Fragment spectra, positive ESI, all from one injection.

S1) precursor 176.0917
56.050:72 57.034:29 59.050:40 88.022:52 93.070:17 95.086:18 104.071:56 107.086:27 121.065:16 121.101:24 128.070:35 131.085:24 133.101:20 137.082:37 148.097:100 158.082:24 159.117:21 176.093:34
Ion formula C7H14NO4+; adduct and structure open. tR 12 s.
Fragment ions: 176.093 precursor | 158.082 C7H12NO3+ | 148.097 C6H14NO3+ | 128.070 C6H10NO2+ | 104.071 C4H10NO2+ | 59.050 C3H7O+ | 57.034 C3H5O+ | 56.050 C3H6N+

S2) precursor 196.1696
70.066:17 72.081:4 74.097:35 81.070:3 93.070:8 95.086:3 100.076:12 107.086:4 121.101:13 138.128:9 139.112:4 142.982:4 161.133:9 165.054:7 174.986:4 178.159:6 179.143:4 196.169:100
Ion formula C12H22NO+; adduct and structure open. tR 40 s.
Fragment ions: 196.169 precursor | 179.143 C12H19O+ | 178.159 C12H20N+ | 161.133 C12H17+ | 139.112 C9H15O+ | 138.128 C9H16N+ | 107.086 C8H11+ | 100.076 C5H10NO+ | 95.086 C7H11+ | 93.070 C7H9+ | 81.070 C6H9+ | 74.097 C4H12N+ | 72.081 C4H10N+ | 70.066 C4H8N+

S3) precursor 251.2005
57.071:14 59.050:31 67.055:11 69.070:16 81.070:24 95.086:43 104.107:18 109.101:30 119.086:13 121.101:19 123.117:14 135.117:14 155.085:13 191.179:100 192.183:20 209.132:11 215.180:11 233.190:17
Ion C16H27O2+, likely [M+H]+ of C16H26O2; structure open. tR 79 s.
Fragment ions: 233.190 C16H25O+ | 215.180 C16H23+ | 191.179 C14H23+ | 119.086 C9H11+ | 109.101 C8H13+ | 95.086 C7H11+ | 81.070 C6H9+ | 69.070 C5H9+ | 67.055 C5H7+ | 59.050 C3H7O+ | 57.071 C4H9+
Possible structures for C16H26O2 [M+H]+ (probability): Sclareolide, CC1(C)CCCC2(C)C1CCC1(C)OC(=O)CC12 37% | CC1CCC2C(C)(C)CCCC23CC(=O)OC13C 4% | CC1CC2C(C)(C)CCCC2(C)C2CC(=O)OC12 4% | CC1CCCC2(C)C1CCC(C)C21CCC(=O)O1 3% | none of these 52%

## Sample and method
Source given for the study: environmental samples
MS platform: Q Exactive HF
Preparation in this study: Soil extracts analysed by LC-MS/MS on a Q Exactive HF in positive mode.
Run details: material: forest soil; method: positive mode LC-MS/MS, Q Exactive HF; setting: forest
Title: Tuebingen Forest Soil Meta-Metabolome
